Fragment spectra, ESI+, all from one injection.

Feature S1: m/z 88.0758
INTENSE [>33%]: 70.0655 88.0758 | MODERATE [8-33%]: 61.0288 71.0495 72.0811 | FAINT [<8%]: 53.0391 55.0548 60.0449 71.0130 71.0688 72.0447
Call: Ion C4H10NO+, likely [M+H]+ of C4H9NO; structure open. RT 228 s.
Peaks:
88.0758 precursor
71.0495 C4H7O+
70.0655 C4H8N+
53.0391 C4H5+
Chance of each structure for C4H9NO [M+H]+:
38% Isobutyramide, CC(C)C(N)=O
5% 3-aminobutan-2-one, CC(=O)C(C)N
57% something else

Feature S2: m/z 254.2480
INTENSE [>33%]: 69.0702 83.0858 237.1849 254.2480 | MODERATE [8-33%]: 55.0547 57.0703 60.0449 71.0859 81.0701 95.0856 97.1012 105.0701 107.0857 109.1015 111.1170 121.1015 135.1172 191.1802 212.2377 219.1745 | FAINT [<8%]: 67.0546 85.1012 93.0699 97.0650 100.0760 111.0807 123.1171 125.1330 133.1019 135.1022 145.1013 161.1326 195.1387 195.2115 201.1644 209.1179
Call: Ion formula C16H32NO+; adduct and structure open. RT 271 s.
Peaks:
254.2480 precursor
212.2377 C14H30N+
195.2115 C14H27+
191.1802 C14H23+
135.1172 C10H15+
133.1019 C10H13+
125.1330 C9H17+
123.1171 C9H15+
121.1015 C9H13+
111.1170 C8H15+
111.0807 C7H11O+
109.1015 C8H13+
107.0857 C8H11+
105.0701 C8H9+
100.0760 C5H10NO+
97.1012 C7H13+
97.0650 C6H9O+
95.0856 C7H11+
93.0699 C7H9+
85.1012 C6H13+
83.0858 C6H11+
81.0701 C6H9+
71.0859 C5H11+
69.0702 C5H9+
67.0546 C5H7+
60.0449 C2H6NO+
57.0703 C4H9+
55.0547 C4H7+
Chance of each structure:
8% N-(3-hydroxytetradecan-2-yl)acetamide, CCCCCCCCCCCC(O)C(C)NC(C)=O as [M+H-H2O]+
3% N-[(E)-tetradec-2-enyl]acetamide, CCCCCCCCCCCC=CCNC(C)=O as [M+H]+
89% something else

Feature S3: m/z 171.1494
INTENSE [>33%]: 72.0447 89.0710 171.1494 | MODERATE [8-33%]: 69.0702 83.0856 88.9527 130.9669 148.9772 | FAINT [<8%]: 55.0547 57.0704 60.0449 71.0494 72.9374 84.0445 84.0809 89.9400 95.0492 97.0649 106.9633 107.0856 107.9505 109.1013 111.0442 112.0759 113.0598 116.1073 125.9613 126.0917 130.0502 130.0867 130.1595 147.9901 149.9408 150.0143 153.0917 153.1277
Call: Ion formula C9H19N2O+; adduct and structure open. RT 248 s.
Peaks:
171.1494 precursor
126.0917 C7H12NO+
116.1073 C6H14NO+
89.0710 C3H9N2O+
84.0445 C4H6NO+
83.0856 C6H11+
72.0447 C3H6NO+
69.0702 C5H9+
60.0449 C2H6NO+
55.0547 C4H7+
Chance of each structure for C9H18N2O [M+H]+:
38% 3-Cyclohexyl-1,1-dimethylurea, CN(C)C(=O)NC1CCCCC1
62% something else

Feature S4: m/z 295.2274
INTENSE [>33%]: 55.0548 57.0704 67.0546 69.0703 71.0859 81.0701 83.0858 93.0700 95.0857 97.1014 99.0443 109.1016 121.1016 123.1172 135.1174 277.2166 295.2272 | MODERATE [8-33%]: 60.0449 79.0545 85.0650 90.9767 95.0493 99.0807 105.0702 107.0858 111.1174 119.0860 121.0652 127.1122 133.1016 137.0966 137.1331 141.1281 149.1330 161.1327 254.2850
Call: Ion formula C18H31O3+; adduct and structure open. RT 296 s.
Peaks:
295.2272 precursor
277.2166 C18H29O2+
161.1327 C12H17+
149.1330 C11H17+
141.1281 C9H17O+
137.1331 C10H17+
137.0966 C9H13O+
135.1174 C10H15+
133.1016 C10H13+
127.1122 C8H15O+
123.1172 C9H15+
121.1016 C9H13+
121.0652 C8H9O+
119.0860 C9H11+
111.1174 C8H15+
109.1016 C8H13+
107.0858 C8H11+
105.0702 C8H9+
99.0807 C6H11O+
99.0443 C5H7O2+
97.1014 C7H13+
95.0857 C7H11+
95.0493 C6H7O+
93.0700 C7H9+
85.0650 C5H9O+
83.0858 C6H11+
81.0701 C6H9+
79.0545 C6H7+
71.0859 C5H11+
69.0703 C5H9+
67.0546 C5H7+
57.0704 C4H9+
55.0548 C4H7+

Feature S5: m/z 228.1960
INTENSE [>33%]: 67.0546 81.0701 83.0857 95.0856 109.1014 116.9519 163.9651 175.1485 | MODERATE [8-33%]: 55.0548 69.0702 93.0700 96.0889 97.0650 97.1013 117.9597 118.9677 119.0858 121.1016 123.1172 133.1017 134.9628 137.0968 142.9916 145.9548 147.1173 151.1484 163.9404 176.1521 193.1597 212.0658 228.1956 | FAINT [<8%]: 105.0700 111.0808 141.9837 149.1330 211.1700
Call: Ion formula C13H26NO2+; adduct and structure open. RT 249 s.
Peaks:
228.1956 precursor
211.1700 C13H23O2+
193.1597 C13H21O+
175.1485 C13H19+
151.1484 C11H19+
149.1330 C11H17+
147.1173 C11H15+
133.1017 C10H13+
123.1172 C9H15+
121.1016 C9H13+
119.0858 C9H11+
111.0808 C7H11O+
109.1014 C8H13+
105.0700 C8H9+
97.1013 C7H13+
97.0650 C6H9O+
95.0856 C7H11+
93.0700 C7H9+
83.0857 C6H11+
81.0701 C6H9+
69.0702 C5H9+
67.0546 C5H7+
55.0548 C4H7+

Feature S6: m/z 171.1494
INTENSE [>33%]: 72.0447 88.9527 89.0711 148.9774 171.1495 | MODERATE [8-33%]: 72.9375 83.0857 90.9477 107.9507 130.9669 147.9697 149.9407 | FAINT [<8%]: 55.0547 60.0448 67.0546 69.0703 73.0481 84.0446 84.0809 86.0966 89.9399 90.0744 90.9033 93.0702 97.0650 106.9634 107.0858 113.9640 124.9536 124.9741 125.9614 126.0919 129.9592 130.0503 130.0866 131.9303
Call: Ion formula C9H19N2O+; adduct and structure open. RT 280 s.
Peaks:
171.1495 precursor
126.0919 C7H12NO+
89.0711 C3H9N2O+
83.0857 C6H11+
72.0447 C3H6NO+
55.0547 C4H7+
Chance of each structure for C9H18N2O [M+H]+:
38% 3-Cyclohexyl-1,1-dimethylurea, CN(C)C(=O)NC1CCCCC1
62% something else

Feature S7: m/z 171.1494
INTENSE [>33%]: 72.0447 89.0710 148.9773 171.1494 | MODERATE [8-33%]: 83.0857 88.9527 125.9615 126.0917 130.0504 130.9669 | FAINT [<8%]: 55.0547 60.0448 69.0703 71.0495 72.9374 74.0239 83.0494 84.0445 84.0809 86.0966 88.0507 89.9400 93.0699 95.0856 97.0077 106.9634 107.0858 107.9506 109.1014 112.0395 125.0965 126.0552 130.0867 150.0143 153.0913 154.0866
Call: Ion formula C9H19N2O+; adduct and structure open. RT 227 s.
Peaks:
171.1494 precursor
126.0917 C7H12NO+
95.0856 C7H11+
89.0710 C3H9N2O+
84.0445 C4H6NO+
83.0857 C6H11+
72.0447 C3H6NO+
71.0495 C4H7O+
69.0703 C5H9+
60.0448 C2H6NO+
55.0547 C4H7+
Chance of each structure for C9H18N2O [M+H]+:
38% 3-Cyclohexyl-1,1-dimethylurea, CN(C)C(=O)NC1CCCCC1
62% something else

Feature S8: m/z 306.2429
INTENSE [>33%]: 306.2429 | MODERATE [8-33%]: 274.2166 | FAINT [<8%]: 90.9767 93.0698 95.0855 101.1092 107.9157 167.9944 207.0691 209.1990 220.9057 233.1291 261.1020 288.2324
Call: Ion formula C19H32NO2+; adduct and structure open. RT 239 s.
Peaks:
306.2429 precursor
288.2324 C19H30NO+
274.2166 C18H28NO+
95.0855 C7H11+
93.0698 C7H9+

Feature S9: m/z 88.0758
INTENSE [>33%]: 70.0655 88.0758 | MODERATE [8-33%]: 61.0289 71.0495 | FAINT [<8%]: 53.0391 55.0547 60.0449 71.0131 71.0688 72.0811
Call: Ion C4H10NO+, likely [M+H]+ of C4H9NO; structure open. RT 239 s.
Peaks:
88.0758 precursor
71.0495 C4H7O+
70.0655 C4H8N+
60.0449 C2H6NO+
53.0391 C4H5+
Chance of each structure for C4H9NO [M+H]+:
38% Isobutyramide, CC(C)C(N)=O
5% 3-aminobutan-2-one, CC(=O)C(C)N
57% something else

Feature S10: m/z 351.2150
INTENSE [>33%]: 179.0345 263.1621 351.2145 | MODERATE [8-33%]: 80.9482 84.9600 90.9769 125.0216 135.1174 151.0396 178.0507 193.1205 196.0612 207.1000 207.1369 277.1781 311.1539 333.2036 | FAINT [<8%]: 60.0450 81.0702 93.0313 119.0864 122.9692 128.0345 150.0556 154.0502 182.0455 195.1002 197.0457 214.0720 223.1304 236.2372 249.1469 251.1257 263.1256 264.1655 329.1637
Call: Ion C18H32NaO5+, likely [M+Na]+ of C18H32O5; structure open. RT 277 s.
Peaks:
351.2145 precursor
333.2036 C18H30NaO4+
277.1781 C15H26NaO3+
263.1621 C14H24NaO3+
263.1256 C13H20NaO4+
251.1257 C12H20NaO4+
249.1469 C13H22NaO3+
223.1304 C11H20NaO3+
207.1369 C11H20NaO2+
207.1000 C10H16NaO3+
195.1002 C9H16NaO3+
193.1205 C10H18NaO2+
151.0396 C8H7O3+
135.1174 C10H15+
125.0216 C4H6NaO3+
122.9692 C3NaO4+
119.0864 C9H11+
93.0313 C4H6NaO+
81.0702 C6H9+

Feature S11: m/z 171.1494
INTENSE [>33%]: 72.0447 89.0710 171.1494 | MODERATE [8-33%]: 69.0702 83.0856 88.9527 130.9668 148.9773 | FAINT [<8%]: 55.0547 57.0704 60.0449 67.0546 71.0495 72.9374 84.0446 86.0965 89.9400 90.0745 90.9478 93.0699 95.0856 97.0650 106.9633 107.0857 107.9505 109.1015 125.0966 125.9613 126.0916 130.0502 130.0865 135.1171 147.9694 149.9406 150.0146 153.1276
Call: Ion formula C9H19N2O+; adduct and structure open. RT 258 s.
Peaks:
171.1494 precursor
126.0916 C7H12NO+
109.1015 C8H13+
107.0857 C8H11+
97.0650 C6H9O+
95.0856 C7H11+
93.0699 C7H9+
89.0710 C3H9N2O+
83.0856 C6H11+
72.0447 C3H6NO+
69.0702 C5H9+
55.0547 C4H7+
Chance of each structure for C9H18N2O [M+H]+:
38% 3-Cyclohexyl-1,1-dimethylurea, CN(C)C(=O)NC1CCCCC1
62% something else

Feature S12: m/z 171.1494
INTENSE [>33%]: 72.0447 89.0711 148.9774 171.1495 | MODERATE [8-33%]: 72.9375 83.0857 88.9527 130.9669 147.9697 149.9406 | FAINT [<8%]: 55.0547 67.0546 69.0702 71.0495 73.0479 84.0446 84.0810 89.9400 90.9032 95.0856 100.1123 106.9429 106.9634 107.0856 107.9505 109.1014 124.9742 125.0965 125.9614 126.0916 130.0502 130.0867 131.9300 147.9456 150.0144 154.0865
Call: Ion formula C9H19N2O+; adduct and structure open. RT 269 s.
Peaks:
171.1495 precursor
109.1014 C8H13+
89.0711 C3H9N2O+
84.0446 C4H6NO+
83.0857 C6H11+
72.0447 C3H6NO+
55.0547 C4H7+
Chance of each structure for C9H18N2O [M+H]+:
38% 3-Cyclohexyl-1,1-dimethylurea, CN(C)C(=O)NC1CCCCC1
62% something else

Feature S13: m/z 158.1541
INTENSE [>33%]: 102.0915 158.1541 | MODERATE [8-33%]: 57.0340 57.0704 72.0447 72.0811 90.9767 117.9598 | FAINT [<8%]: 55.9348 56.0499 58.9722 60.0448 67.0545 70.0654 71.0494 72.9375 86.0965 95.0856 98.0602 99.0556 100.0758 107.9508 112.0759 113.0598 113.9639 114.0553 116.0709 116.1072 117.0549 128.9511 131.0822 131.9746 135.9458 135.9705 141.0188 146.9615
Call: Ion formula C9H20NO+; adduct and structure open. RT 267 s.
Peaks:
158.1541 precursor
116.1072 C6H14NO+
102.0915 C5H12NO+
100.0758 C5H10NO+
95.0856 C7H11+
72.0811 C4H10N+
72.0447 C3H6NO+
71.0494 C4H7O+
70.0654 C4H8N+
57.0704 C4H9+
57.0340 C3H5O+

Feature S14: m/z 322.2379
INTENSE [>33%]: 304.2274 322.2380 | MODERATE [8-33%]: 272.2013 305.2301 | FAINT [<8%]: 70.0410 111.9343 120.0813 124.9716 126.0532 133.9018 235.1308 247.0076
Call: Ion C19H32NO3+, likely [M+H]+ of C19H31NO3; structure open. RT 224 s.
Peaks:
322.2380 precursor
304.2274 C19H30NO2+
272.2013 C18H26NO+
Chance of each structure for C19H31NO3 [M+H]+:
9% Penicolinate D, COC(=O)c1ccc(CCCCCCCCCCC(C)O)cn1
3% CCCCCCCCC1CCC(O)c2[nH]c(C)c(OC)c(=O)c21
88% something else

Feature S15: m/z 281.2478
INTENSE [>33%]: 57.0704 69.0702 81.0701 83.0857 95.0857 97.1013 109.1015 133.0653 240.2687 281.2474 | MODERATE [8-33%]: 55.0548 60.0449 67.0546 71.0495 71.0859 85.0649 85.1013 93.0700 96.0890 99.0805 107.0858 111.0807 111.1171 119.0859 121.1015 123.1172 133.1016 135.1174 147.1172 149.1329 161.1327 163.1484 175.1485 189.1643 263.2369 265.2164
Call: Ion formula C18H33O2+; adduct and structure open. RT 298 s.
Peaks:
281.2474 precursor
265.2164 C17H29O2+
263.2369 C18H31O+
163.1484 C12H19+
149.1329 C11H17+
147.1172 C11H15+
135.1174 C10H15+
133.1016 C10H13+
123.1172 C9H15+
121.1015 C9H13+
119.0859 C9H11+
111.1171 C8H15+
111.0807 C7H11O+
109.1015 C8H13+
107.0858 C8H11+
99.0805 C6H11O+
97.1013 C7H13+
95.0857 C7H11+
93.0700 C7H9+
85.1013 C6H13+
85.0649 C5H9O+
83.0857 C6H11+
81.0701 C6H9+
71.0859 C5H11+
71.0495 C4H7O+
69.0702 C5H9+
67.0546 C5H7+
57.0704 C4H9+
55.0548 C4H7+

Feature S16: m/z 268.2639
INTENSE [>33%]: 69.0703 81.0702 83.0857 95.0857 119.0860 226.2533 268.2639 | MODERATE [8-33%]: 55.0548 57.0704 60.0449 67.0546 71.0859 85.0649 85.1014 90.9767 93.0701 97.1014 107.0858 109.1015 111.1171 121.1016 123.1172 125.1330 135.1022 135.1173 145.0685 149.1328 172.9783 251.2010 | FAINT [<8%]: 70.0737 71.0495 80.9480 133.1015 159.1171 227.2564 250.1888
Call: Ion formula C17H34NO+; adduct and structure open. RT 279 s.
Peaks:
268.2639 precursor
226.2533 C15H32N+
135.1173 C10H15+
133.1015 C10H13+
125.1330 C9H17+
123.1172 C9H15+
121.1016 C9H13+
119.0860 C9H11+
111.1171 C8H15+
109.1015 C8H13+
107.0858 C8H11+
97.1014 C7H13+
95.0857 C7H11+
93.0701 C7H9+
85.1014 C6H13+
85.0649 C5H9O+
83.0857 C6H11+
81.0702 C6H9+
71.0859 C5H11+
71.0495 C4H7O+
69.0703 C5H9+
67.0546 C5H7+
60.0449 C2H6NO+
57.0704 C4H9+
55.0548 C4H7+

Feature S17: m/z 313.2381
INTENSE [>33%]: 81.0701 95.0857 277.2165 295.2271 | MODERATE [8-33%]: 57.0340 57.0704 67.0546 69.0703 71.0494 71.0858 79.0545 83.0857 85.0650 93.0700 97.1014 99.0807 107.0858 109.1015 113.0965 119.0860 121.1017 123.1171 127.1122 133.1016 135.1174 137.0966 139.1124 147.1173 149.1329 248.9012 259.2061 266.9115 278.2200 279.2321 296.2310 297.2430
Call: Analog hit: FA 18:2;O3 | [M+H-H2O]+ | delta +2.0157 | +H2. That gives C18H33O4+. The scaffold is a hypothesis. RT 294 s.
Peaks:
295.2271 C18H31O3+
277.2165 C18H29O2+
259.2061 C18H27O+
149.1329 C11H17+
147.1173 C11H15+
139.1124 C9H15O+
137.0966 C9H13O+
135.1174 C10H15+
133.1016 C10H13+
127.1122 C8H15O+
123.1171 C9H15+
121.1017 C9H13+
119.0860 C9H11+
113.0965 C7H13O+
109.1015 C8H13+
107.0858 C8H11+
99.0807 C6H11O+
97.1014 C7H13+
95.0857 C7H11+
93.0700 C7H9+
85.0650 C5H9O+
83.0857 C6H11+
81.0701 C6H9+
79.0545 C6H7+
71.0858 C5H11+
69.0703 C5H9+
67.0546 C5H7+
57.0704 C4H9+

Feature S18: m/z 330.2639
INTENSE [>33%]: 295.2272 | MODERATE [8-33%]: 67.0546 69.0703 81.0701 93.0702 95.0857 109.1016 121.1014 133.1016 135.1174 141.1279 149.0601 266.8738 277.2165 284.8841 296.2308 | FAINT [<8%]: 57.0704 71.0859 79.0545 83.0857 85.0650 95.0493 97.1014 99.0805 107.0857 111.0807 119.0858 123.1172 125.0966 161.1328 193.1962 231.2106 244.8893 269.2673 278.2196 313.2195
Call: Ion C18H36NO4+, likely [M+NH4]+ of C18H32O4; structure open. RT 296 s.
Peaks:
295.2272 C18H31O3+
277.2165 C18H29O2+
231.2106 C17H27+
149.0601 C9H9O2+
141.1279 C9H17O+
135.1174 C10H15+
133.1016 C10H13+
125.0966 C8H13O+
123.1172 C9H15+
121.1014 C9H13+
119.0858 C9H11+
111.0807 C7H11O+
109.1016 C8H13+
107.0857 C8H11+
99.0805 C6H11O+
97.1014 C7H13+
95.0857 C7H11+
95.0493 C6H7O+
93.0702 C7H9+
85.0650 C5H9O+
83.0857 C6H11+
81.0701 C6H9+
79.0545 C6H7+
71.0859 C5H11+
69.0703 C5H9+
67.0546 C5H7+
57.0704 C4H9+

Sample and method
Organism: Mus musculus
Instrument: Q Exactive
Sample metadata: time: 10 weeks; material: blood plasma
Project: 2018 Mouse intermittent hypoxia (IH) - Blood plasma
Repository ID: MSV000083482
